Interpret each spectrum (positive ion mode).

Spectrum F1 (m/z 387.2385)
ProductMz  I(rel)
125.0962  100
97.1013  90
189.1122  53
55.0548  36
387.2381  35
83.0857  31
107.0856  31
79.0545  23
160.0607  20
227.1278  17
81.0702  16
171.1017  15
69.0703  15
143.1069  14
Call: The ion is C20H35O7+. Retention time: 179 s.
Peaks:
- 387.2381 precursor
- 227.1278 C12H19O4+
- 189.1122 C9H17O4+
- 171.1017 C9H15O3+
- 143.1069 C8H15O2+
- 125.0962 C8H13O+
- 107.0856 C8H11+
- 97.1013 C7H13+
- 83.0857 C6H11+
- 81.0702 C6H9+
- 79.0545 C6H7+
- 69.0703 C5H9+
- 55.0548 C4H7+

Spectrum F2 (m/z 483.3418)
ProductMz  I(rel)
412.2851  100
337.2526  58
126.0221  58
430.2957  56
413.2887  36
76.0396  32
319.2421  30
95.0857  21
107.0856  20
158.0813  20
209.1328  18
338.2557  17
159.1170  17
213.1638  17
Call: [M+NH4]+ of C26H43NO6: glycocholic acid, CC(CCC(=O)NCC(=O)O)C1CCC2C3C(O)CC4CC(O)CCC4(C)C3CC(O)C12C, or an isomer much like it. Retention time: 181 s.
Possible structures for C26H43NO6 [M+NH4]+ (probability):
- glycocholic acid, CC(CCC(=O)NCC(=O)O)C1CCC2C3C(O)CC4CC(O)CCC4(C)C3CC(O)C12C, p=17%
- CC(CCC(=O)NCC(=O)O)C1CCC2C3(O)CCC4CC(O)CCC4(C)C3CC(O)C12C, p=9%
- glycohyocholic acid, CC(CCC(=O)NCC(=O)O)C1CCC2C3C(O)C(O)C4CC(O)CCC4(C)C3CCC12C, p=9%
- CC(CCC(=O)NCC(=O)O)C1CCC2C3CC(O)C4CC(O)CCC4(C)C3CC(O)C12C, p=5%
- not listed, p=60%
Peaks:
- 430.2957 C26H40NO4+ (2 H2O + NH3 lost)
- 412.2851 C26H38NO3+ (H9NO3 lost)
- 337.2526 C24H33O+
- 319.2421 C24H31+
- 213.1638 C16H21+
- 209.1328 C16H17+
- 159.1170 C12H15+
- 158.0813 C7H12NO3+
- 107.0856 C8H11+
- 95.0857 C7H11+
- 76.0396 C2H6NO2+

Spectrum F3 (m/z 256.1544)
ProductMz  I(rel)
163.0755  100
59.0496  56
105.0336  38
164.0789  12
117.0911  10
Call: Likely formula C13H18O4 ([M+NH4]+, ion C13H22NO4+). Likely class: Benzene and substituted derivatives. Retention time: 181 s.
Possible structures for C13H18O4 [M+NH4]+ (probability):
- 1-(2-hydroxypropoxy)propan-2-yl benzoate, CC(O)COCC(C)OC(=O)c1ccccc1, p=13%
- 1-(1-hydroxypropan-2-yloxy)propan-2-yl benzoate, CC(CO)OCC(C)OC(=O)c1ccccc1, p=10%
- 2-(2-hydroxypropoxy)propyl benzoate, CC(O)COC(C)COC(=O)c1ccccc1, p=4%
- 2-(1-hydroxypropan-2-yloxy)propyl benzoate, CC(CO)OC(C)COC(=O)c1ccccc1, p=3%
- not listed, p=70%
Peaks:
- 163.0755 C10H11O2+ (C3H11NO2 lost)
- 117.0911 C6H13O2+
- 105.0336 C7H5O+
- 59.0496 C3H7O+

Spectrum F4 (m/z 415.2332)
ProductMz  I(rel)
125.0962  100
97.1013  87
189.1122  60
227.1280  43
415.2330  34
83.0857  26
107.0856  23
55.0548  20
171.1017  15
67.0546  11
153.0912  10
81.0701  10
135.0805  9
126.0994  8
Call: The ion is C21H35O8+. Retention time: 184 s.
Peaks:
- 415.2330 precursor
- 227.1280 C12H19O4+
- 189.1122 C9H17O4+
- 171.1017 C9H15O3+
- 153.0912 C9H13O2+
- 135.0805 C9H11O+
- 125.0962 C8H13O+
- 107.0856 C8H11+
- 97.1013 C7H13+
- 83.0857 C6H11+
- 81.0701 C6H9+
- 67.0546 C5H7+
- 55.0548 C4H7+

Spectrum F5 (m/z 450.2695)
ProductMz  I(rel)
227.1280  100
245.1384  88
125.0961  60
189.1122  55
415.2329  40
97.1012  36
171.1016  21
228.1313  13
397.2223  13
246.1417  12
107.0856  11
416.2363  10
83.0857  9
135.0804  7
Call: Ion formula probably C21H40NO9+. Retention time: 184 s.
Peaks:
- 415.2329 C21H35O8+ (H2O + NH3 lost)
- 397.2223 C21H33O7+ (2 H2O + NH3 lost)
- 245.1384 C12H21O5+
- 227.1280 C12H19O4+
- 189.1122 C9H17O4+
- 171.1016 C9H15O3+
- 135.0804 C9H11O+
- 125.0961 C8H13O+
- 107.0856 C8H11+
- 97.1012 C7H13+
- 83.0857 C6H11+

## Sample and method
Source: Homo sapiens
Mass spectrometer: Q Exactive
Method: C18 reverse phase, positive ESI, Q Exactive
Extract: ethanol-water (9:1)
Material: feces
